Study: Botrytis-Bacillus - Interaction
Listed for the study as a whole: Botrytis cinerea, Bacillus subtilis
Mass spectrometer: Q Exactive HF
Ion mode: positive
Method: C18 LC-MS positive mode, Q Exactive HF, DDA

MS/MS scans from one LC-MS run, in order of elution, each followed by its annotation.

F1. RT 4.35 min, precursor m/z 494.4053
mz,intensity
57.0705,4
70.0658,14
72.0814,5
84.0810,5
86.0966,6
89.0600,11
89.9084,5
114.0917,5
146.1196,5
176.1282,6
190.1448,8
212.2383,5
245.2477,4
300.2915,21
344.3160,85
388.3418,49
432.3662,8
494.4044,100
Likely formula C26H55NO7 ([M+H]+, ion C26H56NO7+).
Chance of each structure for C26H55NO7 [M+H]+: 0.22 CCCCCCCCCCCCN(CCOCCOCCO)CCOCCOCCOCCO (in silico); 0.78 other
Annotated peaks: 494.4044 precursor; 344.3160 C20H42NO3+ (loss of C6H14O4); 300.2915 C18H38NO2+ (loss of C8H18O5); 245.2477 C15H33O2+; 212.2383 C14H30N+; 190.1448 C9H20NO3+; 176.1282 C8H18NO3+; 114.0917 C6H12NO+; 86.0966 C5H12N+; 84.0810 C5H10N+; 72.0814 C4H10N+; 70.0658 C4H8N+; 57.0705 C4H9+

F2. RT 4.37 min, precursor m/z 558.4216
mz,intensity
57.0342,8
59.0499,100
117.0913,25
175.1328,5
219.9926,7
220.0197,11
PPG (9), CC(O)COC(C)COC(C)COC(C)COC(C)COC(C)COC(C)COC(C)COC(C)CO; C27H56O10, [M+NH4]+. No standard was run. Likely class: Organooxygen compounds.
Chance of each structure for C27H56O10 [M+NH4]+: 0.96 PPG (9), CC(O)COC(C)COC(C)COC(C)COC(C)COC(C)COC(C)COC(C)COC(C)CO; 0.04 other
Annotated peaks: 175.1328 C9H19O3+; 117.0913 C6H13O2+; 59.0499 C3H7O+; 57.0342 C3H5O+

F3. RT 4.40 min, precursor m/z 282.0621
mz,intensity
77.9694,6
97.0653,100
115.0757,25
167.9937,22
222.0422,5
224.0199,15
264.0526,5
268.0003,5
Likely formula C13H15NO2S2 ([M+H]+, ion C13H16NO2S2+). Likely class: Benzothiazoles.
Chance of each structure for C13H15NO2S2 [M+H]+: 0.07 CC(=O)CC(O)CCSc1nc2ccccc2s1 (in silico); 0.05 CC(=O)CC(C)(O)CSc1nc2ccccc2s1 (in silico); 0.88 other
Annotated peaks: 264.0526 C13H14NOS2+ (loss of H2O); 224.0199 C10H10NOS2+ (loss of C3H6O); 222.0422 C11H12NS2+ (loss of C2H4O2); 167.9937 C7H6NS2+ (loss of C6H10O2); 115.0757 C6H11O2+ (loss of C7H5NS2); 97.0653 C6H9O+ (loss of C7H7NOS2)

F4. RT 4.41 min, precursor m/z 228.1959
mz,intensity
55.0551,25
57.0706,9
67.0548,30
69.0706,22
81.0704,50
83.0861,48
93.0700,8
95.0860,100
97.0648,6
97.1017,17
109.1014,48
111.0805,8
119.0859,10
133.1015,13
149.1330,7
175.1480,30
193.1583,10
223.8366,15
Composition C13H26NO2+; not identified further.
Annotated peaks: 193.1583 C13H21O+ (loss of H2O + NH3); 175.1480 C13H19+ (loss of 2 H2O + NH3); 149.1330 C11H17+ (loss of C2H9NO2); 133.1015 C10H13+ (loss of C3H13NO2); 119.0859 C9H11+ (loss of C4H15NO2); 111.0805 C7H11O+ (loss of C6H15NO); 109.1014 C8H13+ (loss of C5H13NO2); 97.1017 C7H13+ (loss of C6H13NO2); 97.0648 C6H9O+ (loss of C7H17NO); 95.0860 C7H11+ (loss of C6H15NO2); 93.0700 C7H9+ (loss of C6H17NO2); 83.0861 C6H11+ (loss of C7H15NO2); 81.0704 C6H9+ (loss of C7H17NO2); 69.0706 C5H9+ (loss of C8H17NO2); 67.0548 C5H7+ (loss of C8H19NO2); 57.0706 C4H9+ (loss of C9H17NO2); 55.0551 C4H7+ (loss of C9H19NO2)

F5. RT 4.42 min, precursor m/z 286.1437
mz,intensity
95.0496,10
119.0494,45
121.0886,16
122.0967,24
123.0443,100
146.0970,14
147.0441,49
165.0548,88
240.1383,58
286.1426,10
Likely formula C17H19NO3 ([M+H]+, ion C17H20NO3+).
Annotated peaks: 286.1426 precursor; 240.1383 C16H18NO+ (loss of CH2O2); 165.0548 C9H9O3+ (loss of C8H11N); 147.0441 C9H7O2+ (loss of C8H13NO); 146.0970 C10H12N+ (loss of C7H8O3); 123.0443 C7H7O2+ (loss of C10H13NO); 122.0967 C8H12N+ (loss of C9H8O3); 121.0886 C8H11N+•; 119.0494 C8H7O+ (loss of C9H13NO2); 95.0496 C6H7O+ (loss of C11H13NO2)

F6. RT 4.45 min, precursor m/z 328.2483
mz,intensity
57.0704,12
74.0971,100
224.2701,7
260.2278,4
Composition C18H34NO4+; not identified further.
Annotated peaks: 74.0971 C4H12N+; 57.0704 C4H9+

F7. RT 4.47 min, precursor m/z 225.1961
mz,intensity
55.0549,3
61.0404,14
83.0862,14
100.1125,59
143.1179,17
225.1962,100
Dicyclohexylurea, O=C(NC1CCCCC1)NC1CCCCC1; C13H24N2O, [M+H]+. No standard was run. Likely class: Organic carbonic acids and derivatives.
Chance of each structure for C13H24N2O [M+H]+: 0.99 Dicyclohexylurea, O=C(NC1CCCCC1)NC1CCCCC1; 0.01 other
Annotated peaks: 225.1962 precursor; 143.1179 C7H15N2O+ (loss of C6H10); 100.1125 C6H14N+ (loss of C7H11NO); 83.0862 C6H11+ (loss of C7H14N2O); 55.0549 C4H7+ (loss of C9H18N2O)

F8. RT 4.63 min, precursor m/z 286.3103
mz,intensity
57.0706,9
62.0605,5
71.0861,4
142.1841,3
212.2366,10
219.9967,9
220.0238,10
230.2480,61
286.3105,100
Likely formula C18H39NO ([M+H]+, ion C18H40NO+).
Annotated peaks: 286.3105 precursor; 230.2480 C14H32NO+ (loss of C4H8); 71.0861 C5H11+; 62.0605 C2H8NO+; 57.0706 C4H9+

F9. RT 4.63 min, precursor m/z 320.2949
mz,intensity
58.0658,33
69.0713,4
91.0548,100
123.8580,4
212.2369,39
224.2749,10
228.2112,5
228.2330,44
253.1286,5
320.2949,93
Likely formula C21H38NO ([M]+, ion C21H38NO+). Likely class: Benzene and substituted derivatives.
Chance of each structure for C21H38NO [M]+: 0.48 benzyl-(12-hydroxydodecyl)-dimethylazanium, C[N+](C)(CCCCCCCCCCCCO)Cc1ccccc1; 0.12 benzyl-(2-hydroxydodecyl)-dimethylazanium, CCCCCCCCCCC(O)C[N+](C)(C)Cc1ccccc1; 0.10 benzyl-(11-hydroxydodecyl)-dimethylazanium, CC(O)CCCCCCCCCC[N+](C)(C)Cc1ccccc1; 0.30 other
Annotated peaks: 320.2949 precursor; 228.2330 C14H30NO+ (loss of C7H8); 91.0548 C7H7+; 58.0658 C3H8N+

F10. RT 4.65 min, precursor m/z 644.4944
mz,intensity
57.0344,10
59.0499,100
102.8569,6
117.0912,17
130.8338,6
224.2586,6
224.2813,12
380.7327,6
Likely formula C32H66O11 ([M+NH4]+, ion C32H70NO11+).
Chance of each structure for C32H66O11 [M+NH4]+: 0.49 CCOC(C)COC(C)COC(C)COC(C)COC(C)COC(C)COC(C)COC(C)COC(C)COC(C)CO; 0.51 other
Annotated peaks: 117.0912 C6H13O2+; 59.0499 C3H7O+; 57.0344 C3H5O+

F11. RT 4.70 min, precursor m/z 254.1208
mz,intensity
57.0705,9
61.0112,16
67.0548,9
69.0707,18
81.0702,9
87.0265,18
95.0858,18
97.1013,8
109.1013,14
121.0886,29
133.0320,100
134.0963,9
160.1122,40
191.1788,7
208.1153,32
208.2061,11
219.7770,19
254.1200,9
Likely formula C13H19NO2S ([M+H]+, ion C13H20NO2S+). Likely class: Carboxylic acids and derivatives.
Annotated peaks: 254.1200 precursor; 208.1153 C12H18NS+ (loss of CH2O2); 160.1122 C11H14N+ (loss of C2H6O2S); 134.0963 C9H12N+ (loss of C4H8O2S); 133.0320 C5H9O2S+ (loss of C8H11N); 121.0886 C8H11N+•; 109.1013 C8H13+ (loss of C5H7NO2S); 97.1013 C7H13+ (loss of C6H7NO2S); 95.0858 C7H11+ (loss of C6H9NO2S); 87.0265 C4H7S+ (loss of C9H13NO2); 81.0702 C6H9+ (loss of C7H11NO2S); 69.0707 C5H9+ (loss of C8H11NO2S); 67.0548 C5H7+ (loss of C8H13NO2S); 61.0112 C2H5S+ (loss of C11H15NO2); 57.0705 C4H9+ (loss of C9H11NO2S)

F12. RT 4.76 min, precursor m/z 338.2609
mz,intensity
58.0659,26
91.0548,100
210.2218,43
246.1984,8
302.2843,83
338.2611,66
Composition C21H37ClN+; not identified further.
Annotated peaks: 338.2611 precursor; 302.2843 C21H36N+ (loss of HCl); 246.1984 C14H29ClN+ (loss of C7H8); 210.2218 C14H28N+ (loss of C7H9Cl); 91.0548 C7H7+; 58.0659 C3H8N+

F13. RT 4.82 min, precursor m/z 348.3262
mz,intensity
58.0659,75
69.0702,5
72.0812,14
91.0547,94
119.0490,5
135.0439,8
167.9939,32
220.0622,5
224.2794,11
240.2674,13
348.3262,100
Likely formula C23H42NO ([M]+, ion C23H42NO+). Likely class: Benzene and substituted derivatives.
Chance of each structure for C23H42NO [M]+: 0.14 CCCCCCCCCCCCC(O)C[N+](C)(C)Cc1ccccc1 (in silico); 0.07 CCCCCCCCCCCC(O)CC[N+](C)(C)Cc1ccccc1 (in silico); 0.79 other
Annotated peaks: 348.3262 precursor; 119.0490 C8H7O+; 91.0547 C7H7+; 72.0812 C4H10N+; 69.0702 C5H9+; 58.0659 C3H8N+

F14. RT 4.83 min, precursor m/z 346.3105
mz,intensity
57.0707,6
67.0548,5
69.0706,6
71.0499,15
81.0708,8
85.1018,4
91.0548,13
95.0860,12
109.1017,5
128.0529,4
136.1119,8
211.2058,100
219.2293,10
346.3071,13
Likely formula C23H40NO ([M]+, ion C23H40NO+). Likely class: Benzene and substituted derivatives.
Chance of each structure for C23H40NO [M]+: 0.17 CCCCCCCCCCC(=O)CCC[N+](C)(C)Cc1ccccc1 (in silico); 0.83 other
Annotated peaks: 211.2058 C14H27O+ (loss of C9H13N); 136.1119 C9H14N+; 109.1017 C8H13+; 95.0860 C7H11+; 91.0548 C7H7+; 85.1018 C6H13+; 81.0708 C6H9+; 71.0499 C4H7O+; 69.0706 C5H9+; 67.0548 C5H7+; 57.0707 C4H9+

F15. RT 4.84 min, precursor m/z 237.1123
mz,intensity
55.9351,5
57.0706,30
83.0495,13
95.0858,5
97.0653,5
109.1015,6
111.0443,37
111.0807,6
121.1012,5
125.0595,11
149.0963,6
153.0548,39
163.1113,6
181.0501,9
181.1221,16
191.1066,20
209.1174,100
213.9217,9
Composition C13H17O4+; not identified further.
Chance of each structure for C13H16O4 [M+H]+: 0.11 CC1(C)CC(=O)C2=C(C1)OC1OC(=O)CC21C; 0.06 CC1(C)CC(=O)C2=C(C1)OC1(CCC(=O)O1)C2; 0.83 other
Annotated peaks: 209.1174 C12H17O3+ (loss of CO); 191.1066 C12H15O2+ (loss of CH2O2); 181.1221 C11H17O2+ (loss of C2O2); 181.0501 C9H9O4+ (loss of C4H8); 163.1113 C11H15O+ (loss of C2H2O3); 153.0548 C8H9O3+ (loss of C5H8O); 149.0963 C10H13O+ (loss of C3H4O3); 125.0595 C7H9O2+ (loss of C6H8O2); 121.1012 C9H13+ (loss of C4H4O4); 111.0807 C7H11O+ (loss of C6H6O3); 111.0443 C6H7O2+ (loss of C7H10O2); 109.1015 C8H13+ (loss of C5H4O4); 97.0653 C6H9O+ (loss of C7H8O3); 95.0858 C7H11+ (loss of C6H6O4); 83.0495 C5H7O+ (loss of C8H10O3); 57.0706 C4H9+ (loss of C9H8O4)

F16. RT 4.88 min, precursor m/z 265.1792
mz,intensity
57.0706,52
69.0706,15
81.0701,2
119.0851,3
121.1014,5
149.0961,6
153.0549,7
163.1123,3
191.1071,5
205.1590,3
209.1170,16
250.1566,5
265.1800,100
Likely formula C16H24O3 ([M+H]+, ion C16H25O3+).
Annotated peaks: 265.1800 precursor; 209.1170 C12H17O3+ (loss of C4H8); 205.1590 C14H21O+ (loss of C2H4O2); 191.1071 C12H15O2+ (loss of C4H10O); 163.1123 C11H15O+ (loss of C5H10O2); 153.0549 C8H9O3+ (loss of C8H16); 149.0961 C10H13O+ (loss of C6H12O2); 121.1014 C9H13+ (loss of C7H12O3); 119.0851 C9H11+ (loss of C7H14O3); 81.0701 C6H9+ (loss of C10H16O3); 69.0706 C5H9+ (loss of C11H16O3); 57.0706 C4H9+

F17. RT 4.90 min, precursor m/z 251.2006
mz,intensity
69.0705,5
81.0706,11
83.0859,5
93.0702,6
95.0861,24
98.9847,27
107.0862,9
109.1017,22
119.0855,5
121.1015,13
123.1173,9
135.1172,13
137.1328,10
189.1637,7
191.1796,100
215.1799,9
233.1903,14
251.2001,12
C16H26O2, seen as [M+H]+. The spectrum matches Sclareolide, CC1(C)CCCC2(C)C1CCC1(C)OC(=O)CC12 (MSI level 2). Belongs to Organoheterocyclic compounds > Naphthofurans.
Annotated peaks: 251.2001 precursor; 233.1903 C16H25O+ (loss of H2O); 215.1799 C16H23+ (loss of 2 H2O); 191.1796 C14H23+ (loss of C2H4O2); 189.1637 C14H21+ (loss of C2H6O2); 137.1328 C10H17+ (loss of C6H10O2); 135.1172 C10H15+ (loss of C6H12O2); 123.1173 C9H15+ (loss of C7H12O2); 121.1015 C9H13+ (loss of C7H14O2); 119.0855 C9H11+ (loss of C7H16O2); 109.1017 C8H13+ (loss of C8H14O2); 107.0862 C8H11+ (loss of C8H16O2); 95.0861 C7H11+ (loss of C9H16O2); 93.0702 C7H9+ (loss of C9H18O2); 83.0859 C6H11+ (loss of C10H16O2); 81.0706 C6H9+ (loss of C10H18O2); 69.0705 C5H9+ (loss of C11H18O2)

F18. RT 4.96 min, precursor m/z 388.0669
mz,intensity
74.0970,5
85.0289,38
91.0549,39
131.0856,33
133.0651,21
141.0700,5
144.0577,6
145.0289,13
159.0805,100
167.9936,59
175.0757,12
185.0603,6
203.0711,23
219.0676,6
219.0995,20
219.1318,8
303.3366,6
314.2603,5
The ion is best explained as C18H14NO9+.
Annotated peaks: 203.0711 C12H11O3+ (loss of C6H3NO6); 185.0603 C12H9O2+; 145.0289 C9H5O2+; 141.0700 C11H9+; 133.0651 C9H9O+; 91.0549 C7H7+; 85.0289 C4H5O2+

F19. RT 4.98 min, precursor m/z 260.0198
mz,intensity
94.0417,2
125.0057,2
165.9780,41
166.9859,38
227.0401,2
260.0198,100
Likely formula C13H9NOS2 ([M+H]+, ion C13H10NOS2+).
Chance of each structure for C13H9NOS2 [M+H]+: 0.31 4-(1,3-benzothiazol-2-ylsulfanyl)phenol, Oc1ccc(Sc2nc3ccccc3s2)cc1; 0.05 2-(1,3-benzothiazol-2-ylsulfanyl)phenol, Oc1ccccc1Sc1nc2ccccc2s1; 0.64 other
Annotated peaks: 260.0198 precursor; 166.9859 C7H5NS2+•; 165.9780 C7H4NS2+ (loss of C6H6O); 125.0057 C6H5OS+ (loss of C7H5NS)

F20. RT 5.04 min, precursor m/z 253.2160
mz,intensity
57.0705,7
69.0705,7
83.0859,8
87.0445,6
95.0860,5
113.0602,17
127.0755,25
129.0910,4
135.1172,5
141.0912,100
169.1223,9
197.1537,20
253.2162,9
Composition C16H29O2+; not identified further.
Annotated peaks: 253.2162 precursor; 197.1537 C12H21O2+ (loss of C4H8); 169.1223 C10H17O2+ (loss of C6H12); 141.0912 C8H13O2+ (loss of C8H16); 135.1172 C10H15+ (loss of C6H14O2); 129.0910 C7H13O2+ (loss of C9H16); 127.0755 C7H11O2+ (loss of C9H18); 113.0602 C6H9O2+ (loss of C10H20); 95.0860 C7H11+ (loss of C9H18O2); 87.0445 C4H7O2+ (loss of C12H22); 83.0859 C6H11+ (loss of C10H18O2); 69.0705 C5H9+ (loss of C11H20O2); 57.0705 C4H9+ (loss of C12H20O2)

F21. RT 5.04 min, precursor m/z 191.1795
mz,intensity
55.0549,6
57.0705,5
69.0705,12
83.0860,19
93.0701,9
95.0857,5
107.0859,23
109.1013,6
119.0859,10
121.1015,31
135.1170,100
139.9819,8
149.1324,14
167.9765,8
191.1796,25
Composition C14H23+; not identified further.
Annotated peaks: 191.1796 precursor; 149.1324 C11H17+ (loss of C3H6); 135.1170 C10H15+ (loss of C4H8); 121.1015 C9H13+ (loss of C5H10); 119.0859 C9H11+ (loss of C5H12); 109.1013 C8H13+ (loss of C6H10); 107.0859 C8H11+ (loss of C6H12); 95.0857 C7H11+ (loss of C7H12); 93.0701 C7H9+ (loss of C7H14); 83.0860 C6H11+ (loss of C8H12); 69.0705 C5H9+ (loss of C9H14); 57.0705 C4H9+ (loss of C10H14); 55.0549 C4H7+ (loss of C10H16)

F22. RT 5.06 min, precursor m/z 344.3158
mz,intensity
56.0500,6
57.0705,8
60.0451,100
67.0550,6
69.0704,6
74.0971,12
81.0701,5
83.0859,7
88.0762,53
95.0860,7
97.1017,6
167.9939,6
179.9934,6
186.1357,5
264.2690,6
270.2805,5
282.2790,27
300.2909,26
Composition C20H42NO3+; not identified further.
Chance of each structure for C20H41NO3 [M+H]+: 0.39 4-(hydroxymethyl)-2-methyl-6-tetradecyl-1,3-oxazinan-5-ol, CCCCCCCCCCCCCCC1OC(C)NC(CO)C1O; 0.61 other
Annotated peaks: 300.2909 C18H38NO2+ (loss of C2H4O); 282.2790 C18H36NO+ (loss of C2H6O2); 270.2805 C17H36NO+ (loss of C3H6O2); 264.2690 C18H34N+ (loss of C2H8O3); 97.1017 C7H13+; 95.0860 C7H11+; 88.0762 C4H10NO+; 83.0859 C6H11+; 81.0701 C6H9+; 74.0971 C4H12N+; 69.0704 C5H9+; 67.0550 C5H7+; 60.0451 C2H6NO+; 57.0705 C4H9+; 56.0500 C3H6N+

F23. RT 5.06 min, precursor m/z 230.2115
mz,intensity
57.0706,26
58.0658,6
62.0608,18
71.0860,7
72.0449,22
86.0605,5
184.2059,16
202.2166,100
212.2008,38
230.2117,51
Likely formula C13H27NO2 ([M+H]+, ion C13H28NO2+).
Annotated peaks: 230.2117 precursor; 212.2008 C13H26NO+ (loss of H2O); 202.2166 C12H28NO+ (loss of CO); 184.2059 C12H26N+ (loss of CH2O2); 86.0605 C4H8NO+ (loss of C9H20O); 72.0449 C3H6NO+ (loss of C10H22O); 71.0860 C5H11+ (loss of C8H17NO2); 62.0608 C2H8NO+ (loss of C11H20O); 58.0658 C3H8N+ (loss of C10H20O2); 57.0706 C4H9+ (loss of C9H19NO2)

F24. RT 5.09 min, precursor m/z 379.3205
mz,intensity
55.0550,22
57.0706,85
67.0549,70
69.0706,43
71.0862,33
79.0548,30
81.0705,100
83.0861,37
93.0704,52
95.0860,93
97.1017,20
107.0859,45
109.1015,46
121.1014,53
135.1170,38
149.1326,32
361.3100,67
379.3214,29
Composition C24H43O3+; not identified further.
Annotated peaks: 379.3214 precursor; 149.1326 C11H17+; 135.1170 C10H15+; 121.1014 C9H13+; 109.1015 C8H13+; 107.0859 C8H11+; 97.1017 C7H13+; 95.0860 C7H11+; 93.0704 C7H9+; 83.0861 C6H11+; 81.0705 C6H9+; 79.0548 C6H7+; 71.0862 C5H11+; 69.0706 C5H9+; 67.0549 C5H7+; 57.0706 C4H9+; 55.0550 C4H7+

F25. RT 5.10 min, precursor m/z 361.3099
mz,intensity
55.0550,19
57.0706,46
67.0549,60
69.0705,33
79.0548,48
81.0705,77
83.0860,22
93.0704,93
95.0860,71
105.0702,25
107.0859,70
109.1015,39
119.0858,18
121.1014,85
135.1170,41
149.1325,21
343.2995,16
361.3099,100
Composition C24H41O2+; not identified further. Likely class: Fatty Acyls.
Annotated peaks: 361.3099 precursor; 343.2995 C24H39O+ (loss of H2O); 149.1325 C11H17+; 135.1170 C10H15+; 121.1014 C9H13+; 119.0858 C9H11+; 109.1015 C8H13+; 107.0859 C8H11+; 105.0702 C8H9+; 95.0860 C7H11+; 93.0704 C7H9+; 83.0860 C6H11+; 81.0705 C6H9+; 79.0548 C6H7+; 69.0705 C5H9+; 67.0549 C5H7+; 57.0706 C4H9+; 55.0550 C4H7+

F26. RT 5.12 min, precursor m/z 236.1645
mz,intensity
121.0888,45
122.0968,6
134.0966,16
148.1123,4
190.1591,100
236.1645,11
Likely formula C14H21NO2 ([M+H]+, ion C14H22NO2+). Likely class: Carboxylic acids and derivatives.
Chance of each structure for C14H21NO2 [M+H]+: 0.11 2-(2,6-dimethylanilino)-4-methylpentanoic acid, Cc1cccc(C)c1NC(CC(C)C)C(=O)O; 0.06 2-(3,5-dimethylanilino)-4-methylpentanoic acid, Cc1cc(C)cc(NC(CC(C)C)C(=O)O)c1; 0.83 other
Annotated peaks: 236.1645 precursor; 190.1591 C13H20N+ (loss of CH2O2); 148.1123 C10H14N+ (loss of C4H8O2); 134.0966 C9H12N+ (loss of C5H10O2); 122.0968 C8H12N+ (loss of C6H10O2); 121.0888 C8H11N+•

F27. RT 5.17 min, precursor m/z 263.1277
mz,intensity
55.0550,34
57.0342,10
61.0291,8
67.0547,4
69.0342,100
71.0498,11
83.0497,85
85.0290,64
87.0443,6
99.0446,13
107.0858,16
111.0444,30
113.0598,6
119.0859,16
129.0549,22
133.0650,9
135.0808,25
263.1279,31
Composition C15H19O4+; not identified further.
Annotated peaks: 263.1279 precursor; 135.0808 C9H11O+ (loss of C6H8O3); 133.0650 C9H9O+ (loss of C6H10O3); 129.0549 C6H9O3+ (loss of C9H10O); 119.0859 C9H11+ (loss of C6H8O4); 113.0598 C6H9O2+ (loss of C9H10O2); 111.0444 C6H7O2+ (loss of C9H12O2); 107.0858 C8H11+ (loss of C7H8O4); 99.0446 C5H7O2+ (loss of C10H12O2); 87.0443 C4H7O2+ (loss of C11H12O2); 85.0290 C4H5O2+ (loss of C11H14O2); 83.0497 C5H7O+ (loss of C10H12O3); 71.0498 C4H7O+ (loss of C11H12O3); 69.0342 C4H5O+ (loss of C11H14O3); 67.0547 C5H7+ (loss of C10H12O4); 61.0291 C2H5O2+; 57.0342 C3H5O+; 55.0550 C4H7+

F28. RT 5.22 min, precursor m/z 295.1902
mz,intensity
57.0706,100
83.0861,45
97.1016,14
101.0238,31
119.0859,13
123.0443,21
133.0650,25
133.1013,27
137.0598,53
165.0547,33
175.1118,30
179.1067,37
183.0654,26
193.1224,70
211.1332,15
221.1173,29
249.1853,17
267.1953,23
Composition C17H27O4+; not identified further.
Annotated peaks: 267.1953 C16H27O3+ (loss of CO); 249.1853 C16H25O2+ (loss of CH2O2); 221.1173 C13H17O3+ (loss of C4H10O); 211.1332 C12H19O3+ (loss of C5H8O); 193.1224 C12H17O2+ (loss of C5H10O2); 183.0654 C9H11O4+ (loss of C8H16); 179.1067 C11H15O2+ (loss of C6H12O2); 175.1118 C12H15O+ (loss of C5H12O3); 165.0547 C9H9O3+ (loss of C8H18O); 137.0598 C8H9O2+ (loss of C9H18O2); 133.1013 C10H13+ (loss of C7H14O4); 133.0650 C9H9O+ (loss of C8H18O3); 123.0443 C7H7O2+ (loss of C10H20O2); 119.0859 C9H11+ (loss of C8H16O4); 101.0238 C4H5O3+ (loss of C13H22O); 97.1016 C7H13+ (loss of C10H14O4); 83.0861 C6H11+; 57.0706 C4H9+

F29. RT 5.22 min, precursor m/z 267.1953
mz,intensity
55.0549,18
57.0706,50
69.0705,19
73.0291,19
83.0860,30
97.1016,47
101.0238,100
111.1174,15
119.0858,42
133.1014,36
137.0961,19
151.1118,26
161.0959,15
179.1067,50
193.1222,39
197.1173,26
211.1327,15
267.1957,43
Composition C16H27O3+; not identified further. May be an in-source fragment of F28.
Annotated peaks: 267.1957 precursor; 211.1327 C12H19O3+ (loss of C4H8); 197.1173 C11H17O3+ (loss of C5H10); 193.1222 C12H17O2+ (loss of C4H10O); 179.1067 C11H15O2+ (loss of C5H12O); 151.1118 C10H15O+ (loss of C6H12O2); 137.0961 C9H13O+ (loss of C7H14O2); 133.1014 C10H13+ (loss of C6H14O3); 119.0858 C9H11+ (loss of C7H16O3); 111.1174 C8H15+ (loss of C8H12O3); 101.0238 C4H5O3+ (loss of C12H22); 97.1016 C7H13+ (loss of C9H14O3); 83.0860 C6H11+ (loss of C10H16O3); 73.0291 C3H5O2+ (loss of C13H22O); 69.0705 C5H9+ (loss of C11H18O3); 57.0706 C4H9+; 55.0549 C4H7+
